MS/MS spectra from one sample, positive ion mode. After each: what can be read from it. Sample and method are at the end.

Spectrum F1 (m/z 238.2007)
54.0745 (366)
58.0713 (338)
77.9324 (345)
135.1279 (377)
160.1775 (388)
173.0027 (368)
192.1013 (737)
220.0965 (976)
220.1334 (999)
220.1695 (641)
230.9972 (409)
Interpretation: No annotation. Eluted at 3.0 min.

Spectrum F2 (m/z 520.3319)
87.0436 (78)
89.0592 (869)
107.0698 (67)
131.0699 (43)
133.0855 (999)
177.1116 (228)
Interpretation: [M+NH4]+ of undecaethylene glycol (C22H46O12); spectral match. OCCOCCOCCOCCOCCOCCOCCOCCOCCOCCOCCO. Eluted at 3.8 min.
Annotated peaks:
- 177.1116 C8H17O4+
- 133.0855 C6H13O3+
- 131.0699 C6H11O3+
- 89.0592 C4H9O2+
- 87.0436 C4H7O2+

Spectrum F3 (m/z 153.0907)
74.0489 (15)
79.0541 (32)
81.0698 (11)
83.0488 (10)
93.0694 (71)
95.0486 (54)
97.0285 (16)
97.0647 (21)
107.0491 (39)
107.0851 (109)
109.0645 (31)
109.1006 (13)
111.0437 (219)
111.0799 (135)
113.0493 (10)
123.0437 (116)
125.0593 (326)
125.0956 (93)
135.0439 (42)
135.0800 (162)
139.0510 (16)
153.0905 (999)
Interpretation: Composition C9H13O2+; not identified further. Eluted at 3.5 min.
Annotated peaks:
- 153.0905 precursor
- 135.0800 C9H11O+ (loss of H2O)
- 125.0956 C8H13O+ (loss of CO)
- 125.0593 C7H9O2+ (loss of C2H4)
- 123.0437 C7H7O2+ (loss of C2H6)
- 111.0799 C7H11O+ (loss of C2H2O)
- 111.0437 C6H7O2+ (loss of C3H6)
- 109.1006 C8H13+ (loss of CO2)
- 109.0645 C7H9O+ (loss of C2H4O)
- 107.0851 C8H11+ (loss of CH2O2)
- 107.0491 C7H7O+ (loss of C2H6O)
- 97.0647 C6H9O+ (loss of C3H4O)
- 97.0285 C5H5O2+ (loss of C4H8)
- 95.0486 C6H7O+ (loss of C3H6O)
- 93.0694 C7H9+ (loss of C2H4O2)
- 79.0541 C6H7+ (loss of C3H6O2)

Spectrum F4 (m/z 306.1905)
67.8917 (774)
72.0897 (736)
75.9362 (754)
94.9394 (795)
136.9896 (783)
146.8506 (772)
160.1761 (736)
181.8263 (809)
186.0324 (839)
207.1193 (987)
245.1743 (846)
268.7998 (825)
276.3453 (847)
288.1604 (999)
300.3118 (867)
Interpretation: No annotation. Eluted at 3.6 min.

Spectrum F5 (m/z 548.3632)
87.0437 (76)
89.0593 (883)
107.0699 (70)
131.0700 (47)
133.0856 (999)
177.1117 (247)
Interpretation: Ion C24H54NO12+, likely [M+NH4]+ of C24H50O12; structure open. Eluted at 3.8 min.
Ranked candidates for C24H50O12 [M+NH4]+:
- CCOCCOCCOCCOCCOCCOCCOCCOCCOCCOCCOCCO (in silico) (13%)
- other (87%)
Annotated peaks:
- 177.1117 C8H17O4+
- 133.0856 C6H13O3+
- 131.0700 C6H11O3+
- 107.0699 C4H11O3+
- 89.0593 C4H9O2+
- 87.0437 C4H7O2+

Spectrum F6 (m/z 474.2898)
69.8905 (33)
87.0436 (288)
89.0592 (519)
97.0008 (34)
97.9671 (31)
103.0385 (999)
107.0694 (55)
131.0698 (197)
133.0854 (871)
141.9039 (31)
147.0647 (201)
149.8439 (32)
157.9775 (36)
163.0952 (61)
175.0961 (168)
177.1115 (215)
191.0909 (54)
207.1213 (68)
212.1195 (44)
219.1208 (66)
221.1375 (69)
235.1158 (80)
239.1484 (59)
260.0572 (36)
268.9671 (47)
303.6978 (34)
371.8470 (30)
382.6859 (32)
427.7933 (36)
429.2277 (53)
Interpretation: Ion C20H44NO11+, likely [M+NH4]+ of C20H40O11; structure open. Eluted at 3.5 min.
Ranked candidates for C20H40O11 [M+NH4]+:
- CCOC(=O)COCCOCCOCCOCCOCCOCCOCCOCCO (in silico) (19%)
- other (81%)
Annotated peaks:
- 239.1484 C10H23O6+
- 235.1158 C10H19O6+
- 221.1375 C10H21O5+
- 207.1213 C9H19O5+
- 191.0909 C8H15O5+
- 177.1115 C8H17O4+
- 175.0961 C8H15O4+
- 163.0952 C7H15O4+
- 147.0647 C6H11O4+
- 133.0854 C6H13O3+
- 131.0698 C6H11O3+
- 107.0694 C4H11O3+
- 103.0385 C4H7O3+
- 89.0592 C4H9O2+
- 87.0436 C4H7O2+

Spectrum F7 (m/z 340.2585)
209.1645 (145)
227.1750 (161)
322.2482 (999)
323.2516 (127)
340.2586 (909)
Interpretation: Composition C18H34N3O3+; not identified further. Eluted at 3.3 min.
Annotated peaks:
- 340.2586 precursor
- 322.2482 C18H32N3O2+ (loss of H2O)
- 227.1750 C12H23N2O2+
- 209.1645 C12H21N2O+

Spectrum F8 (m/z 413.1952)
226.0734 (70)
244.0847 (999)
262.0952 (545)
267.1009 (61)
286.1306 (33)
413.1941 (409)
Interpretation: No annotation. Eluted at 3.5 min.

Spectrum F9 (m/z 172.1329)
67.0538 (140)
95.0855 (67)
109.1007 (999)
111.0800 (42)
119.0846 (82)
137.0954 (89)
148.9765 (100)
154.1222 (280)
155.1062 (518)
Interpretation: Composition C9H18NO2+; not identified further. Eluted at 3.7 min.
Annotated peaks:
- 155.1062 C9H15O2+ (loss of NH3)
- 154.1222 C9H16NO+ (loss of H2O)
- 137.0954 C9H13O+ (loss of H2O + NH3)
- 119.0846 C9H11+ (loss of 2 H2O + NH3)
- 111.0800 C7H11O+ (loss of C2H7NO)
- 109.1007 C8H13+ (loss of CH5NO2)
- 95.0855 C7H11+ (loss of C2H7NO2)
- 67.0538 C5H7+

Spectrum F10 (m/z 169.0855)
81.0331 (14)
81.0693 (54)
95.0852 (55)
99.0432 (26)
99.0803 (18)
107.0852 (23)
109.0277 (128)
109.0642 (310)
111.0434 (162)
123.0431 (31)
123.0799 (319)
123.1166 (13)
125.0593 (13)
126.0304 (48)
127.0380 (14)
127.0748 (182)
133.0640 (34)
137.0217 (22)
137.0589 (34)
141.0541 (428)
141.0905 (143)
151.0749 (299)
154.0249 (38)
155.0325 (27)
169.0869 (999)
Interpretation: Ion C9H13O3+, likely [M+H]+ of C9H12O3; structure open. Eluted at 3.1 min.
Ranked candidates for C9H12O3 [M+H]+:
- 3-methyl-2-(3-oxobutyl)-2H-furan-5-one, CC(=O)CCC1OC(=O)C=C1C (11%)
- 3,5-dimethyl-5-(2-oxopropyl)furan-2-one, CC(=O)CC1(C)C=C(C)C(=O)O1 (4%)
- 8-oxaspiro[4.5]decane-7,9-dione, O=C1CC2(CCCC2)CC(=O)O1 (3%)
- other (82%)
Annotated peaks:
- 169.0869 precursor
- 151.0749 C9H11O2+ (loss of H2O)
- 141.0905 C8H13O2+ (loss of CO)
- 141.0541 C7H9O3+ (loss of C2H4)
- 137.0589 C8H9O2+ (loss of CH4O)
- 133.0640 C9H9O+ (loss of 2 H2O)
- 127.0748 C7H11O2+ (loss of C2H2O)
- 126.0304 C6H6O3+•
- 123.0799 C8H11O+ (loss of CH2O2)
- 123.0431 C7H7O2+ (loss of C2H6O)
- 111.0434 C6H7O2+ (loss of C3H6O)
- 109.0642 C7H9O+ (loss of C2H4O2)
- 109.0277 C6H5O2+ (loss of C3H8O)
- 107.0852 C8H11+ (loss of CH2O3)
- 99.0803 C6H11O+ (loss of C3H2O2)
- 99.0432 C5H7O2+ (loss of C4H6O)
- 95.0852 C7H11+ (loss of C2H2O3)
- 81.0693 C6H9+ (loss of C3H4O3)

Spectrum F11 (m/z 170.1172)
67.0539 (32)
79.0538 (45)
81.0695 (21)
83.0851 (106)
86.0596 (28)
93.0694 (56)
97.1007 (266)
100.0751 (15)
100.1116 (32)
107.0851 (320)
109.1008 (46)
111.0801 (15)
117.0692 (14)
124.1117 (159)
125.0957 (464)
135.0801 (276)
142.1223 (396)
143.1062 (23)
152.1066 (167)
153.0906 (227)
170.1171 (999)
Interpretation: Composition C9H16NO2+; not identified further. Eluted at 3.5 min.
Annotated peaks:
- 170.1171 precursor
- 153.0906 C9H13O2+ (loss of NH3)
- 152.1066 C9H14NO+ (loss of H2O)
- 143.1062 C8H15O2+ (loss of HCN)
- 142.1223 C8H16NO+ (loss of CO)
- 135.0801 C9H11O+ (loss of H2O + NH3)
- 125.0957 C8H13O+ (loss of CH3NO)
- 124.1117 C8H14N+ (loss of CH2O2)
- 109.1008 C8H13+ (loss of CH3NO2)
- 107.0851 C8H11+ (loss of CH5NO2)
- 100.1116 C6H14N+ (loss of C3H2O2)
- 97.1007 C7H13+ (loss of C2H3NO2)
- 93.0694 C7H9+ (loss of C2H7NO2)
- 86.0596 C4H8NO+ (loss of C5H8O)
- 83.0851 C6H11+ (loss of C3H5NO2)
- 81.0695 C6H9+ (loss of C3H7NO2)
- 79.0538 C6H7+ (loss of C3H9NO2)
- 67.0539 C5H7+

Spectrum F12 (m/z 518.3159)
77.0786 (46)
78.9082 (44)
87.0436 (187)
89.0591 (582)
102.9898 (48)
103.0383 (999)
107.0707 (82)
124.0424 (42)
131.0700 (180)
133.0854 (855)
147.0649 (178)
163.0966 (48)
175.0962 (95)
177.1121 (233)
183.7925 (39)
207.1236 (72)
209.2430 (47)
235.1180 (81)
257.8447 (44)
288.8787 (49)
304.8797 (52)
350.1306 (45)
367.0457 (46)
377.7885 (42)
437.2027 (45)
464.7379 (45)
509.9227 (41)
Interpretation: Ion C22H48NO12+, likely [M+NH4]+ of C22H44O12; structure open. Class: Carboxylic acids and derivatives. Eluted at 3.7 min.
Ranked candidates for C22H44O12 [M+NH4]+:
- CCOC(=O)COCCOCCOCCOCCOCCOCCOCCOCCOCCO (in silico) (20%)
- COC(=O)CCOCCOCCOCCOCCOCCOCCOCCOCCOCCO (3%)
- other (77%)
Annotated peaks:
- 177.1121 C8H17O4+
- 175.0962 C8H15O4+
- 163.0966 C7H15O4+
- 147.0649 C6H11O4+
- 133.0854 C6H13O3+
- 131.0700 C6H11O3+
- 107.0707 C4H11O3+
- 103.0383 C4H7O3+
- 89.0591 C4H9O2+
- 87.0436 C4H7O2+

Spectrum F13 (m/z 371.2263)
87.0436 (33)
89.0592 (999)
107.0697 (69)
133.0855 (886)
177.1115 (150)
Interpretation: Composition C16H35O9+; not identified further. Class: Organooxygen compounds. Eluted at 3.1 min.
Annotated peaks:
- 177.1115 C8H17O4+
- 133.0855 C6H13O3+
- 107.0697 C4H11O3+
- 89.0592 C4H9O2+

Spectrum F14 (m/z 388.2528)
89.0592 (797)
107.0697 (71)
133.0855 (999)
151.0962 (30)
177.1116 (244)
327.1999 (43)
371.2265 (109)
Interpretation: C16H34O9, seen as [M+NH4]+; assigned to Octaethylene glycol, OCCOCCOCCOCCOCCOCCOCCOCCO. Eluted at 3.1 min.
Ranked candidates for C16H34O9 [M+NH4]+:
- Octaethylene glycol, OCCOCCOCCOCCOCCOCCOCCOCCO (90%)
- other (10%)
Annotated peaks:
- 371.2265 C16H35O9+ (loss of NH3)
- 327.1999 C14H31O8+ (loss of C2H7NO)
- 177.1116 C8H17O4+
- 133.0855 C6H13O3+
- 107.0697 C4H11O3+
- 89.0592 C4H9O2+

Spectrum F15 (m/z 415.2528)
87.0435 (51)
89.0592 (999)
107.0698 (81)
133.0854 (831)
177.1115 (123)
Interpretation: [M+H]+ of C18H38O10. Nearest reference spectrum Nonaethylene glycol, OCCOCCOCCOCCOCCOCCOCCOCCOCCO; the fit is partial, so an isomer is as likely. Eluted at 3.5 min.
Annotated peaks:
- 177.1115 C8H17O4+
- 133.0854 C6H13O3+
- 107.0698 C4H11O3+
- 89.0592 C4H9O2+
- 87.0435 C4H7O2+

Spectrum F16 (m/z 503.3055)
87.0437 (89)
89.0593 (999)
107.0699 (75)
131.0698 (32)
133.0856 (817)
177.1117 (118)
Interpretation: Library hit: undecaethylene glycol; C22H46O12; [M+H]+; OCCOCCOCCOCCOCCOCCOCCOCCOCCOCCOCCO. Eluted at 3.8 min.
Annotated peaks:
- 177.1117 C8H17O4+
- 133.0856 C6H13O3+
- 131.0698 C6H11O3+
- 107.0699 C4H11O3+
- 89.0593 C4H9O2+
- 87.0437 C4H7O2+

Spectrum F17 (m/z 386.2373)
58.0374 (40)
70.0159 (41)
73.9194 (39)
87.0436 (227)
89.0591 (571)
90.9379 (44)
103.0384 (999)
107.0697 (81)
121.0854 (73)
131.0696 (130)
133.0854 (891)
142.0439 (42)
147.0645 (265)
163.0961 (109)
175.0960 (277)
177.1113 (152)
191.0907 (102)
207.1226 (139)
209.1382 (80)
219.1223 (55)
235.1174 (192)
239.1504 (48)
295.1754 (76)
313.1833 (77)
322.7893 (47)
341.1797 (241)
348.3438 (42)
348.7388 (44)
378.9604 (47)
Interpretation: Ion C16H36NO9+, likely [M+NH4]+ of C16H32O9; structure open. Eluted at 2.9 min.
Ranked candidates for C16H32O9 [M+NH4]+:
- CCOC(=O)COCCOCCOCCOCCOCCOCCO (14%)
- other (86%)
Annotated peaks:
- 341.1797 C14H29O9+ (loss of C2H7N)
- 313.1833 C13H29O8+ (loss of C3H7NO)
- 209.1382 C9H21O5+
- 207.1226 C9H19O5+
- 191.0907 C8H15O5+
- 177.1113 C8H17O4+
- 175.0960 C8H15O4+
- 163.0961 C7H15O4+
- 147.0645 C6H11O4+
- 133.0854 C6H13O3+
- 131.0696 C6H11O3+
- 121.0854 C5H13O3+
- 107.0697 C4H11O3+
- 103.0384 C4H7O3+
- 89.0591 C4H9O2+
- 87.0436 C4H7O2+

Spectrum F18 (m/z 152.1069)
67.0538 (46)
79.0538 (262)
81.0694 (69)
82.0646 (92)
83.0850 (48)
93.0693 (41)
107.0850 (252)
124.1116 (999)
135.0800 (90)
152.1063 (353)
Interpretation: Composition C9H14NO+; not identified further. Eluted at 3.5 min.
Annotated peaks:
- 152.1063 precursor
- 135.0800 C9H11O+ (loss of NH3)
- 124.1116 C8H14N+ (loss of CO)
- 107.0850 C8H11+ (loss of CH3NO)
- 93.0693 C7H9+ (loss of C2H5NO)
- 83.0850 C6H11+ (loss of C3H3NO)
- 82.0646 C5H8N+ (loss of C4H6O)
- 81.0694 C6H9+ (loss of C3H5NO)
- 79.0538 C6H7+ (loss of C3H7NO)
- 67.0538 C5H7+ (loss of C4H7NO)

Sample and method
Source given for the study: environmental samples
MS platform: LTQ Orbitrap Elite
Material: aerosol
Latitude and longitude as deposited: 32.87 N, 117.25 W
Setting: coastal air
Method: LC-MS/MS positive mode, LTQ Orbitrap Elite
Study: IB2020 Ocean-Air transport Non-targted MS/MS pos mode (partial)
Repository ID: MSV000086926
